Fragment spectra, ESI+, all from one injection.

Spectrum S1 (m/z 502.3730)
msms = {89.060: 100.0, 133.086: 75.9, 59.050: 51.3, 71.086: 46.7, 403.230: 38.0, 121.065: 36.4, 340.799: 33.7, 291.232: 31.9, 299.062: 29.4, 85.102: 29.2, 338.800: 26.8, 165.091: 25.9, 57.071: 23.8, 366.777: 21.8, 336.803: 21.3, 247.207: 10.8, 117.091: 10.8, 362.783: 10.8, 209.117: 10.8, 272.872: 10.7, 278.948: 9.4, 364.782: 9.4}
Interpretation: Ion C27H52NO7+, likely [M+NH4]+ of C27H48O7; structure open. Observed at 1183 s.
Peak formulas, by exact mass: m/z 247.207 C17H27O+; m/z 209.117 C12H17O3+; m/z 165.091 C10H13O2+; m/z 121.065 C8H9O+; m/z 117.091 C6H13O2+; m/z 85.102 C6H13+; m/z 71.086 C5H11+; m/z 59.050 C3H7O+; m/z 57.071 C4H9+
Ranked candidates for C27H48O7 [M+NH4]+: CCCCCCCCCc1ccc(OCCOCCOCCOCCOCCOCCO)cc1, p=0.43; CCCCCCC(C)(C)c1ccc(OCCOCCOCCOCCOCCOCCO)cc1, p=0.05; CCCCCCCCCc1ccccc1OCCOCCOCCOCCOCCOCCO, p=0.05; not listed, p=0.47

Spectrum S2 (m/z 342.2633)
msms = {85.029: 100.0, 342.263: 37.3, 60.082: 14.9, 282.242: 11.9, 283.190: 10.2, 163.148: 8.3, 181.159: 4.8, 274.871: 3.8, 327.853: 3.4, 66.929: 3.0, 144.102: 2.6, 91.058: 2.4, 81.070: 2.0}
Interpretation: Level 3: CAR 12:1 | C19H35NO4 | [M+H]+. Observed at 263 s.
Peak formulas, by exact mass: m/z 342.263 precursor; m/z 283.190 C16H27O4+; m/z 181.159 C12H21O+; m/z 163.148 C12H19+; m/z 85.029 C4H5O2+; m/z 60.082 C3H10N+

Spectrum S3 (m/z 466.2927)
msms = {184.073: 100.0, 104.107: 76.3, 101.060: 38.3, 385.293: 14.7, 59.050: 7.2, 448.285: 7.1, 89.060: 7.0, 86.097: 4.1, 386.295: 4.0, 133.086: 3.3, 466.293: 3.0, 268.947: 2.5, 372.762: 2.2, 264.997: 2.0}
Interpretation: LPC 14:1, C22H44NO7P, [M+H]+; lysophosphatidylcholine by its class-specific fragments. Double-bond position and branching are not determined. Observed at 688 s.
Peak formulas, by exact mass: m/z 466.293 precursor; m/z 448.285 C22H43NO6P+; m/z 184.073 C5H15NO4P+; m/z 104.107 C5H14NO+; m/z 101.060 C5H9O2+; m/z 89.060 C4H9O2+; m/z 86.097 C5H12N+; m/z 59.050 C3H7O+

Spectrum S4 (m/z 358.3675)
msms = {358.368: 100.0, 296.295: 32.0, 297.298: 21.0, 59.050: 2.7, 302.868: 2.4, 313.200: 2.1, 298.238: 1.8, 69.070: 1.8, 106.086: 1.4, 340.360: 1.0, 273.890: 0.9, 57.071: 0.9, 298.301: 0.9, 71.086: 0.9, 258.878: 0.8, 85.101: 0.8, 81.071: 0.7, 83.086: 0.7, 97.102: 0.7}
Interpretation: Ion formula C22H48NO2+; adduct and structure open. Observed at 1343 s.
Peak formulas, by exact mass: m/z 358.368 precursor; m/z 296.295 C19H38NO+; m/z 69.070 C5H9+; m/z 59.050 C3H7O+

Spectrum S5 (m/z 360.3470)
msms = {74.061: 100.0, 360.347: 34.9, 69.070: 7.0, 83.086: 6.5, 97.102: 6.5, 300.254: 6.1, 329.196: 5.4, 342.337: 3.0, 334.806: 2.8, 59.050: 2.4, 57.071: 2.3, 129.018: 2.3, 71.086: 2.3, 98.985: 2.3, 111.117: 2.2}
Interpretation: Ion C21H46NO3+, likely [M+H]+ of C21H45NO3; structure open. Observed at 808 s.
Peak formulas, by exact mass: m/z 360.347 precursor; m/z 97.102 C7H13+; m/z 83.086 C6H11+; m/z 74.061 C3H8NO+; m/z 69.070 C5H9+

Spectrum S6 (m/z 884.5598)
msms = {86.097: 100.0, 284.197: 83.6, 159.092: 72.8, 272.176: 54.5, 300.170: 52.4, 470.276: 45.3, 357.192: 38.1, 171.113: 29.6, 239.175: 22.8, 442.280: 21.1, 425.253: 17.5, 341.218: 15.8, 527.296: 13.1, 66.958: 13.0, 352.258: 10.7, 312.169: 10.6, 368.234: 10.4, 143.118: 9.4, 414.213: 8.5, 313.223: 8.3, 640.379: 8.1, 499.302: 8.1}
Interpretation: Ion C45H74N9O9+, likely [M+H]+ of C45H73N9O9; structure open. Likely class: Polypeptides. Observed at 215 s.
Peak formulas, by exact mass: m/z 640.379 C28H50N9O8+; m/z 470.276 C24H40NO8+; m/z 442.280 C23H40NO7+; m/z 425.253 C19H33N6O5+; m/z 414.213 C20H32NO8+; m/z 368.234 C22H30N3O2+; m/z 357.192 C18H29O7+; m/z 352.258 C15H30N9O+; m/z 341.218 C15H33O8+; m/z 312.169 C14H18N9+; m/z 300.170 C15H20N6O+•; m/z 284.197 C14H26N3O3+; m/z 272.176 C16H22N3O+; m/z 239.175 C11H21N5O+•; m/z 171.113 C8H15N2O2+; m/z 159.092 C10H11N2+; m/z 143.118 C7H15N2O+; m/z 86.097 C5H12N+

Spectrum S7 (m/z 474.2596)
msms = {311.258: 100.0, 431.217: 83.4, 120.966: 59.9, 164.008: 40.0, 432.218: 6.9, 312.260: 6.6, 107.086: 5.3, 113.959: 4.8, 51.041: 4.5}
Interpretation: Ion C21H42NNaO7P+, likely [M+Na]+ of C21H42NO7P; structure open. Observed at 1053 s.
Peak formulas, by exact mass: m/z 431.217 C19H37NaO7P+; m/z 311.258 C19H35O3+; m/z 164.008 C2H8NNaO4P+; m/z 107.086 C8H11+

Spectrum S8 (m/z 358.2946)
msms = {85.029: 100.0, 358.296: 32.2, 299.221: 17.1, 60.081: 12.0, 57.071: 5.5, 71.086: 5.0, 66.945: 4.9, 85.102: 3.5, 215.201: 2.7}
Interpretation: acylcarnitine; CAR 13:0; C20H39NO4; [M+H]+. Branching and the place of the chain on the backbone are not determined. Observed at 480 s.
Peak formulas, by exact mass: m/z 358.296 precursor; m/z 85.029 C4H5O2+; m/z 71.086 C5H11+; m/z 60.081 C3H10N+; m/z 57.071 C4H9+

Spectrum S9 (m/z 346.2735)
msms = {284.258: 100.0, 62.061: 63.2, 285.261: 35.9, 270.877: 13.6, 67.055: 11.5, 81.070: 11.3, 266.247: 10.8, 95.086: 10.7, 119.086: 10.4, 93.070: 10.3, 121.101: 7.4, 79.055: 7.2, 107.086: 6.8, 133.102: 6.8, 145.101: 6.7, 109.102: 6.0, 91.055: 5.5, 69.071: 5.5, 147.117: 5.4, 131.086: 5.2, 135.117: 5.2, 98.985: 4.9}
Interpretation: Level 3: NAE 20:5 | C22H35NO2 | [M+H]+. Double-bond position and branching are not determined. Observed at 1164 s.
Peak formulas, by exact mass: m/z 147.117 C11H15+; m/z 145.101 C11H13+; m/z 135.117 C10H15+; m/z 133.102 C10H13+; m/z 131.086 C10H11+; m/z 121.101 C9H13+; m/z 119.086 C9H11+; m/z 109.102 C8H13+; m/z 107.086 C8H11+; m/z 95.086 C7H11+; m/z 93.070 C7H9+; m/z 91.055 C7H7+; m/z 81.070 C6H9+; m/z 79.055 C6H7+; m/z 69.071 C5H9+; m/z 67.055 C5H7+; m/z 62.061 C2H8NO+

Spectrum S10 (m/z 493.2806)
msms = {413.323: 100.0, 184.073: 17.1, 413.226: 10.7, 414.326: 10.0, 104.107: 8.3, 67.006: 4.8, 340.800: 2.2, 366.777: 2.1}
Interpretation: Unknown. Observed at 1285 s.

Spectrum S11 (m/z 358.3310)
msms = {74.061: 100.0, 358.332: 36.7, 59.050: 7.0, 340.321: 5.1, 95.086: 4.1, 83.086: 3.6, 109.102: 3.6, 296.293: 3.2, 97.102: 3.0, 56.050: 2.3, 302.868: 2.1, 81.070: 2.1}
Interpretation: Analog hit: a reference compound | CCCCCCCCCCCCCCCCCC(=O)NC(C(=O)O)C(C)C | [M+H]+ | delta -26.0157 | -C2H2. Likely C21H43NO3, observed as [M+H]+. Treat the relationship as a lead only. Observed at 695 s.
Peak formulas, by exact mass: m/z 358.332 precursor; m/z 109.102 C8H13+; m/z 97.102 C7H13+; m/z 95.086 C7H11+; m/z 83.086 C6H11+; m/z 81.070 C6H9+; m/z 74.061 C3H8NO+; m/z 59.050 C3H7O+; m/z 56.050 C3H6N+

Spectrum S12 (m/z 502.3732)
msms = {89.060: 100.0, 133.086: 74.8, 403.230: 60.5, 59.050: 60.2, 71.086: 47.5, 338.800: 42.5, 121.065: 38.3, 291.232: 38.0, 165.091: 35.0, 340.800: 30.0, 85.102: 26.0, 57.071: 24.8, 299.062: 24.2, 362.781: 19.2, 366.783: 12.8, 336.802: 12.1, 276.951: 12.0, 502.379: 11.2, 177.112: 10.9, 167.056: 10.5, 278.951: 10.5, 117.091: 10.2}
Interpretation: Ion C27H52NO7+, likely [M+NH4]+ of C27H48O7; structure open. Observed at 1153 s.
Peak formulas, by exact mass: m/z 502.379 precursor; m/z 167.056 C5H11O6+; m/z 165.091 C10H13O2+; m/z 121.065 C8H9O+; m/z 117.091 C6H13O2+; m/z 85.102 C6H13+; m/z 71.086 C5H11+; m/z 59.050 C3H7O+; m/z 57.071 C4H9+
Ranked candidates for C27H48O7 [M+NH4]+: CCCCCCCCCc1ccc(OCCOCCOCCOCCOCCOCCO)cc1, p=0.43; CCCCCCC(C)(C)c1ccc(OCCOCCOCCOCCOCCOCCO)cc1, p=0.05; CCCCCCCCCc1ccccc1OCCOCCOCCOCCOCCOCCO, p=0.05; not listed, p=0.47

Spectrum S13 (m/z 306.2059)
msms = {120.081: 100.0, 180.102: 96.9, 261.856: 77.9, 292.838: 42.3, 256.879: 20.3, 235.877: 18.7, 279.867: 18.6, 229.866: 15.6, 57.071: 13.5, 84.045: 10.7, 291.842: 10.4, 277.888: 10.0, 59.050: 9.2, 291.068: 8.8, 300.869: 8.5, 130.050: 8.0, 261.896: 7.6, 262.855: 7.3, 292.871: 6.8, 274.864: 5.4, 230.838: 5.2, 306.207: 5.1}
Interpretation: Ion C18H28NO3+, likely [M+H]+ of C18H27NO3; structure open. Likely class: Carboxylic acids and derivatives. Observed at 444 s.
Peak formulas, by exact mass: m/z 306.207 precursor; m/z 180.102 C10H14NO2+; m/z 130.050 C5H8NO3+; m/z 120.081 C8H10N+; m/z 84.045 C4H6NO+; m/z 59.050 C3H7O+; m/z 57.071 C4H9+
Ranked candidates for C18H27NO3 [M+H]+: Phe-C9:0, CCCCCCCCC(=O)NC(Cc1ccccc1)C(=O)O, p=0.06; methyl 2-(octanoylamino)-3-phenylpropanoate, CCCCCCCC(=O)NC(Cc1ccccc1)C(=O)OC (in silico), p=0.05; not listed, p=0.89

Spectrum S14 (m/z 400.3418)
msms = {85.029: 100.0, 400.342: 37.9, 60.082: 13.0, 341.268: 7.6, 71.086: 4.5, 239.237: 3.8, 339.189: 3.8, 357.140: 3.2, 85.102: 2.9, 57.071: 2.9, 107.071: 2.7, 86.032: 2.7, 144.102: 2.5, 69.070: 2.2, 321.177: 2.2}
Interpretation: Ion formula C23H46NO4+; adduct and structure open. Likely class: Fatty Acyls. Observed at 1134 s.
Peak formulas, by exact mass: m/z 400.342 precursor; m/z 85.029 C4H5O2+; m/z 71.086 C5H11+; m/z 60.082 C3H10N+

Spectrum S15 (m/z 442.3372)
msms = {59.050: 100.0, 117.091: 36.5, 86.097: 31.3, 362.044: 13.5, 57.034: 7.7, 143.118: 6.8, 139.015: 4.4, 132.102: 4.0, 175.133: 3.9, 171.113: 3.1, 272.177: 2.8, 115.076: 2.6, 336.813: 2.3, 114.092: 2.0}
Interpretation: Ion formula C21H48NO8+; adduct and structure open. Observed at 234 s.
Peak formulas, by exact mass: m/z 117.091 C6H13O2+; m/z 59.050 C3H7O+; m/z 57.034 C3H5O+

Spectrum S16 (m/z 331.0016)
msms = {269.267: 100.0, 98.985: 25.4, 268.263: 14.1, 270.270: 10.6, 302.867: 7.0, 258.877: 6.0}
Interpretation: Unknown. Observed at 852 s.

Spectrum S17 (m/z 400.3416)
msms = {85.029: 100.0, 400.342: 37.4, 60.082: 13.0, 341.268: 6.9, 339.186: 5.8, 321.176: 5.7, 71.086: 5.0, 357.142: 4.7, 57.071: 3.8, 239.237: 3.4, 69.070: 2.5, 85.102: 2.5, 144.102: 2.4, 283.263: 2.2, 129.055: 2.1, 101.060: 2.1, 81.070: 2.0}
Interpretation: Ion formula C23H46NO4+; adduct and structure open. Observed at 1112 s.
Peak formulas, by exact mass: m/z 400.342 precursor; m/z 341.268 C20H37O4+; m/z 85.029 C4H5O2+; m/z 71.086 C5H11+; m/z 60.082 C3H10N+

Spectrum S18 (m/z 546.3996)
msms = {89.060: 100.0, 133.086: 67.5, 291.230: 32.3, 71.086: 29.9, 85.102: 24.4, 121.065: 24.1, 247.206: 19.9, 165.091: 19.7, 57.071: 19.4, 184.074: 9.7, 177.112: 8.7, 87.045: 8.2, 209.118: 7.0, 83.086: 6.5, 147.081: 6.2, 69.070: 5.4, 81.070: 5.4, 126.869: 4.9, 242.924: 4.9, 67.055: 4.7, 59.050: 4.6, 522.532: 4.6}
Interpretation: Ion C29H56NO8+, likely [M+NH4]+ of C29H52O8; structure open. Likely class: Phenol ethers. Observed at 1187 s.
Peak formulas, by exact mass: m/z 247.206 C17H27O+; m/z 209.118 C12H17O3+; m/z 165.091 C10H13O2+; m/z 147.081 C10H11O+; m/z 121.065 C8H9O+; m/z 87.045 C4H7O2+; m/z 85.102 C6H13+; m/z 83.086 C6H11+; m/z 81.070 C6H9+; m/z 71.086 C5H11+; m/z 69.070 C5H9+; m/z 67.055 C5H7+; m/z 59.050 C3H7O+; m/z 57.071 C4H9+
Ranked candidates for C29H52O8 [M+NH4]+: CCCCCCCCCc1ccc(OCCOCCOCCOCCOCCOCCOCCO)cc1, p=0.49; CCCCCCC(C)(C)c1ccc(OCCOCCOCCOCCOCCOCCOCCO)cc1, p=0.06; CCC(C)CCC(CC)c1ccc(OCCOCCOCCOCCOCCOCCOCCO)cc1, p=0.05; CC(C)CCCCCCc1ccc(OCCOCCOCCOCCOCCOCCOCCO)cc1, p=0.03; not listed, p=0.37

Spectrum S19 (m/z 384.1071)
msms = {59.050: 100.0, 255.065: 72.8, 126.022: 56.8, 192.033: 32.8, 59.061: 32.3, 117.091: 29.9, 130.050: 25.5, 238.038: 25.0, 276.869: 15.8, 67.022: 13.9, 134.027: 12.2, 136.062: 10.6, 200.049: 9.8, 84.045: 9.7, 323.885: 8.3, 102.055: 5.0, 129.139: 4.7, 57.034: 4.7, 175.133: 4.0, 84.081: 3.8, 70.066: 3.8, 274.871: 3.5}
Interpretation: Ion C12H22N3O9S+, likely [M+H]+ of C12H21N3O9S; structure open. Likely class: Carboxylic acids and derivatives. Observed at 181 s.
Peak formulas, by exact mass: m/z 255.065 C7H15N2O6S+; m/z 238.038 C7H12NO6S+; m/z 200.049 C7H10N3O2S+; m/z 192.033 C6H10NO4S+; m/z 175.133 C9H19O3+; m/z 134.027 C4H8NO2S+; m/z 130.050 C5H8NO3+; m/z 129.139 C7H17N2+; m/z 126.022 C2H8NO3S+; m/z 117.091 C6H13O2+; m/z 102.055 C4H8NO2+; m/z 84.045 C4H6NO+; m/z 59.061 C2H7N2+; m/z 59.050 C3H7O+; m/z 57.034 C3H5O+
Ranked candidates for C12H21N3O9S [M+H]+: NC(CCC(=O)NC(CCC(=O)NCCS(=O)(=O)O)C(=O)O)C(=O)O, p=0.49; not listed, p=0.51

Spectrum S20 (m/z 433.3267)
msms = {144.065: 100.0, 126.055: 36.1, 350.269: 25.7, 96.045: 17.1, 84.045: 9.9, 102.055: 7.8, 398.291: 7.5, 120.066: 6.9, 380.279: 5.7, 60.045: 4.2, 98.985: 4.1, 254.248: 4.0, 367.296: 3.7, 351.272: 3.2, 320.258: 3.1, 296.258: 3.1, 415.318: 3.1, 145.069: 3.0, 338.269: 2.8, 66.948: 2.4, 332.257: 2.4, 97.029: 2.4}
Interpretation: Best ion formula, uncertain: C22H45N2O6+. Observed at 678 s.
Peak formulas, by exact mass: m/z 398.291 C22H40NO5+; m/z 350.269 C21H36NO3+; m/z 144.065 C6H10NO3+; m/z 126.055 C6H8NO2+; m/z 120.066 C4H10NO3+; m/z 102.055 C4H8NO2+; m/z 96.045 C5H6NO+; m/z 84.045 C4H6NO+; m/z 60.045 C2H6NO+

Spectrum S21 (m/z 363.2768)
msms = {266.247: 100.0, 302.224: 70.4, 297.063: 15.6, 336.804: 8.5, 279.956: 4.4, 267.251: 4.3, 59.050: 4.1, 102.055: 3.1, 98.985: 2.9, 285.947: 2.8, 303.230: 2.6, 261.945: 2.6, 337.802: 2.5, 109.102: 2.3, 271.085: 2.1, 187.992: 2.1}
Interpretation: No annotation. Observed at 439 s.

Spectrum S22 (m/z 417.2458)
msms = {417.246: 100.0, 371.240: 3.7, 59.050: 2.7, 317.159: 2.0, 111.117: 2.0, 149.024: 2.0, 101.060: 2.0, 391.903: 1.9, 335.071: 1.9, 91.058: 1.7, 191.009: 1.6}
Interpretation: Formula only (level 4): ion C25H37O3S+; adduct uncertain. Observed at 873 s.
Peak formulas, by exact mass: m/z 417.246 precursor; m/z 371.240 C24H35OS+; m/z 317.159 C19H25O2S+; m/z 149.024 C8H5O3+; m/z 111.117 C8H15+; m/z 101.060 C5H9O2+; m/z 91.058 C4H11S+; m/z 59.050 C3H7O+

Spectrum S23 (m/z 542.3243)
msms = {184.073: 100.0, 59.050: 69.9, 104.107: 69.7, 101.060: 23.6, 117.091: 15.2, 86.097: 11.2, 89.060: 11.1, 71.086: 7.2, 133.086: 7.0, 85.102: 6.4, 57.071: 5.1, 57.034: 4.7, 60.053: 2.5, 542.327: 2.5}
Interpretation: Lipid: LPC 20:5 (C28H48NO7P, [M+H]+). Double-bond position and branching are not determined. Observed at 1058 s.
Peak formulas, by exact mass: m/z 542.327 precursor; m/z 184.073 C5H15NO4P+; m/z 117.091 C6H13O2+; m/z 104.107 C5H14NO+; m/z 101.060 C5H9O2+; m/z 86.097 C5H12N+; m/z 85.102 C6H13+; m/z 71.086 C5H11+; m/z 59.050 C3H7O+; m/z 57.071 C4H9+; m/z 57.034 C3H5O+

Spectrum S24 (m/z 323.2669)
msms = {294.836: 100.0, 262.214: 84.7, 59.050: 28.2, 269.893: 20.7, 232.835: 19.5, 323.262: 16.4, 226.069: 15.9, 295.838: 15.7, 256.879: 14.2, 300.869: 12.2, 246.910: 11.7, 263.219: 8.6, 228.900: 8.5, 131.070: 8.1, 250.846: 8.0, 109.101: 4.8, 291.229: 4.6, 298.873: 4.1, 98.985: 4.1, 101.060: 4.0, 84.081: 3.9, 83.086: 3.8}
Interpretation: Unassigned. Observed at 843 s.

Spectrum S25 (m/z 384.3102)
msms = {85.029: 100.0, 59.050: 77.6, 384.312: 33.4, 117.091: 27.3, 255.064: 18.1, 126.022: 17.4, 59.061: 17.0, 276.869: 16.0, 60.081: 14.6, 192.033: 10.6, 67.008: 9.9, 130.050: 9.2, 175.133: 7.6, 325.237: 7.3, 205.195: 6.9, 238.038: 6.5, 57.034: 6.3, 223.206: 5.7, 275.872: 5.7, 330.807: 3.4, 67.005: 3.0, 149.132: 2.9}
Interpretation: CAR 15:1, C22H41NO4, [M+H]+; acylcarnitine by its class-specific fragments. The chain is known only by its carbons and double bonds. Observed at 593 s.
Peak formulas, by exact mass: m/z 384.312 precursor; m/z 223.206 C15H27O+; m/z 205.195 C15H25+; m/z 175.133 C9H19O3+; m/z 130.050 C5H8NO3+; m/z 117.091 C6H13O2+; m/z 85.029 C4H5O2+; m/z 60.081 C3H10N+; m/z 59.050 C3H7O+; m/z 57.034 C3H5O+

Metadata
Species: Bathymodiolus gladius
Acquired on: Q Exactive
Preparation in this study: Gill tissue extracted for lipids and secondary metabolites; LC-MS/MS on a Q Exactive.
Material: gill tissue
Data set: Bathymodiolus comp
